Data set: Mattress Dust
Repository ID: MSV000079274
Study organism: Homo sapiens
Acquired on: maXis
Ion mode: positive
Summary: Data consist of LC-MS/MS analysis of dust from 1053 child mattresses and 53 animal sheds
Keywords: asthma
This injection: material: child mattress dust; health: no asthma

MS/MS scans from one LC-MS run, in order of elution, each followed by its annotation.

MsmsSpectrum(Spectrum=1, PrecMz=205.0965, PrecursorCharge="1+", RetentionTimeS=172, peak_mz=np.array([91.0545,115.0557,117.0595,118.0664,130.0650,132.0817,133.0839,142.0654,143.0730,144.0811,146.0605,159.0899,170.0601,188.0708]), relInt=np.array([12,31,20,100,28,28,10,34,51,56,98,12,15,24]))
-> Tryptophan, C11H12N2O2, [M+H]+, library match (level 2). SMILES NC(Cc1c[nH]c2ccccc12)C(=O)O.
Peak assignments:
188.0708 = C11H10NO2+ (loss of NH3)
170.0601 = C11H8NO+ (loss of H2O + NH3)
159.0899 = C10H11N2+ tryptophan immonium
146.0605 = C9H8NO+ (loss of C2H5NO)
144.0811 = C10H10N+ (loss of CH3NO2)
142.0654 = C10H8N+ (loss of CH5NO2)
132.0817 = C9H10N+ (piece *Cc1c[nH]c2ccccc12)
130.0650 = C9H8N+ indolylmethyl (quinolinium)
118.0664 = C8H8N+ (piece *c1c[nH]c2ccccc12)
115.0557 = C9H7+ (loss of C2H6N2O2)
91.0545 = C7H7+ (loss of C4H6N2O2)

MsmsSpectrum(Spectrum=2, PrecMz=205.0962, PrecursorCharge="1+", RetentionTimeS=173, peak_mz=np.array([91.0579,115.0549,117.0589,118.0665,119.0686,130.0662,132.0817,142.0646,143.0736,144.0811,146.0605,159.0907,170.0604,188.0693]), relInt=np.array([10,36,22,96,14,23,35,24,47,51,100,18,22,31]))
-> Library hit: Tryptophan; C11H12N2O2; [M+H]+; NC(Cc1c[nH]c2ccccc12)C(=O)O. A positional isomer or stereoisomer could give the same spectrum.
Peak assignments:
188.0693 = C11H10NO2+ (loss of NH3)
170.0604 = C11H8NO+ (loss of H2O + NH3)
159.0907 = C10H11N2+ tryptophan immonium
146.0605 = C9H8NO+ (loss of C2H5NO)
144.0811 = C10H10N+ (loss of CH3NO2)
142.0646 = C10H8N+ (loss of CH5NO2)
132.0817 = C9H10N+ (piece *Cc1c[nH]c2ccccc12)
130.0662 = C9H8N+ indolylmethyl (quinolinium)
118.0665 = C8H8N+ (piece *c1c[nH]c2ccccc12)
115.0549 = C9H7+ (loss of C2H6N2O2)

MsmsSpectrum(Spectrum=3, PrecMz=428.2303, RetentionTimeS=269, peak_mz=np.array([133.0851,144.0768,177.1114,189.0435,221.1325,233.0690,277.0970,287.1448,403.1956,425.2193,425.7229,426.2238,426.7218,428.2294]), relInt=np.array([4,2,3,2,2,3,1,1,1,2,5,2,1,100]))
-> No confident match or formula.

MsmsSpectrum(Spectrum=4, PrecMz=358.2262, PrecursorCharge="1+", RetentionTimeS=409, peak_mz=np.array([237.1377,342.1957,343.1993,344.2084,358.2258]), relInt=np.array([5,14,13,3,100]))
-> The ion is C24H28N3+. Likely class: Benzene and substituted derivatives.
Peak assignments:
358.2258 = precursor
344.2084 = C23H26N3+ (loss of CH2)
342.1957 = C23H24N3+ (loss of CH4)
237.1377 = C16H17N2+ (loss of C8H11N)
Chance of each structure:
CNc1ccc(C(=C2C=CC(=[N+](C)C)C=C2)c2ccc(N(C)C)cc2)cc1 as [M]+ (30%)
CC1(C)c2cccc(n2)C(C)(C)c2cccc(n2)C(C)(C)c2cccc1n2 as [M+H]+ (4%)
other (66%)

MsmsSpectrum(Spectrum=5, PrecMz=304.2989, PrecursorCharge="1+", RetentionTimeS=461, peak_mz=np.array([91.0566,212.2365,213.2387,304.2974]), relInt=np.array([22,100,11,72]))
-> Benzododecinium, CCCCCCCCCCCC[N+](C)(C)Cc1ccccc1 or a close isomer (C21H38N, [M]+).
Peak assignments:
304.2974 = precursor
212.2365 = C14H30N+ (loss of C7H8)
Chance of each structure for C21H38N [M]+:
Benzododecinium, CCCCCCCCCCCC[N+](C)(C)Cc1ccccc1 (97%)
other (3%)

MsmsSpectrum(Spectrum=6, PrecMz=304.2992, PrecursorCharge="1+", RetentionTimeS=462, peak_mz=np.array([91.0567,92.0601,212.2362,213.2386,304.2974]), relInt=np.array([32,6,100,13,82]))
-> Benzododecinium, CCCCCCCCCCCC[N+](C)(C)Cc1ccccc1 or a close isomer (C21H38N, [M]+). Likely class: Benzene and substituted derivatives.
Peak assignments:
304.2974 = precursor
212.2362 = C14H30N+ (loss of C7H8)
Chance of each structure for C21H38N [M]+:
Benzododecinium, CCCCCCCCCCCC[N+](C)(C)Cc1ccccc1 (97%)
other (3%)

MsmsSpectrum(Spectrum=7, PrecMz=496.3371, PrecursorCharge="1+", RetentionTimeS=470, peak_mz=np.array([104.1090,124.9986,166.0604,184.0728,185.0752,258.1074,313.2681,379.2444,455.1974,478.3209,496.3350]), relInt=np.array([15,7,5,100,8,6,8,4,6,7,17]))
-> The ion is C24H51NO7P+. Likely class: Glycerophospholipids.
Peak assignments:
496.3350 = precursor
258.1074 = C8H21NO6P+
184.0728 = C5H15NO4P+
124.9986 = C2H6O4P+

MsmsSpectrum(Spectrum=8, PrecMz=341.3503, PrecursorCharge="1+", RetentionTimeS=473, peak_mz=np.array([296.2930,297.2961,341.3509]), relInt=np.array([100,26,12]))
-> Ion C21H45N2O+, likely [M+H]+ of C21H44N2O; structure open.
Peak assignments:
341.3509 = precursor
296.2930 = C19H38NO+ (loss of C2H7N)
Chance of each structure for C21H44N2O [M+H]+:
N-[3-(dimethylamino)propyl]hexadecanamide, CCCCCCCCCCCCCCCC(=O)NCCCN(C)C (42%)
N-[2-(dimethylamino)ethyl]-N-methylhexadecanamide, CCCCCCCCCCCCCCCC(=O)N(C)CCN(C)C (5%)
N-[2-(dimethylamino)ethyl]heptadecanamide, CCCCCCCCCCCCCCCCC(=O)NCCN(C)C (4%)
other (49%)

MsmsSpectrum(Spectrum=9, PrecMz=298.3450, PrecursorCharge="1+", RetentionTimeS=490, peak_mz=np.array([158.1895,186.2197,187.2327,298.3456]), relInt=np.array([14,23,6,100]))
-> The ion is C20H44N+. Likely class: Organonitrogen compounds.
Peak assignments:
298.3456 = precursor
186.2197 = C12H28N+ (loss of C8H16)
158.1895 = C10H24N+ (loss of C10H20)

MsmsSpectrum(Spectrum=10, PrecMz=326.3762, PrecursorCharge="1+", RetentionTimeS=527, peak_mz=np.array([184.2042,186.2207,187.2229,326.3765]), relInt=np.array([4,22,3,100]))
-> Didecyl-dimethylammonium, CCCCCCCCCC[N+](C)(C)CCCCCCCCCC or a close isomer (C22H48N, [M]+).
Peak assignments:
326.3765 = precursor
186.2207 = C12H28N+ (loss of C10H20)
184.2042 = C12H26N+ (loss of C10H22)
Chance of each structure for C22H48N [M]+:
Didecyl-dimethylammonium, CCCCCCCCCC[N+](C)(C)CCCCCCCCCC (96%)
other (4%)

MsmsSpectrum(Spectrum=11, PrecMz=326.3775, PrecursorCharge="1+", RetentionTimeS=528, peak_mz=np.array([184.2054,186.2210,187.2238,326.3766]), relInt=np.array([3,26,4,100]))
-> Didecyl-dimethylammonium, CCCCCCCCCC[N+](C)(C)CCCCCCCCCC or a close isomer (C22H48N, [M]+).
Peak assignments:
326.3766 = precursor
186.2210 = C12H28N+ (loss of C10H20)
184.2054 = C12H26N+ (loss of C10H22)
Chance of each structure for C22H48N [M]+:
Didecyl-dimethylammonium, CCCCCCCCCC[N+](C)(C)CCCCCCCCCC (96%)
other (4%)

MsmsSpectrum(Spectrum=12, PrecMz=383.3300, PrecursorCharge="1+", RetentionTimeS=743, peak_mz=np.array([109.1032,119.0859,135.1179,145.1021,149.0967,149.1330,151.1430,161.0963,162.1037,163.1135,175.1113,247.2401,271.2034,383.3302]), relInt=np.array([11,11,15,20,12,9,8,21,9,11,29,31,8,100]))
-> C27H42O, [M+H]+: CC(C)CCCC(C)C1CCC2C3=CC=C4CC(=O)CCC4(C)C3CCC21C or an isomer (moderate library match).
Peak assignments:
383.3302 = precursor
271.2034 = C19H27O+ (loss of C8H16)
247.2401 = C18H31+ (loss of C9H12O)
175.1113 = C12H15O+
163.1135 = C11H15O+
161.0963 = C11H13O+
149.1330 = C11H17+
149.0967 = C10H13O+
145.1021 = C11H13+
135.1179 = C10H15+
119.0859 = C9H11+
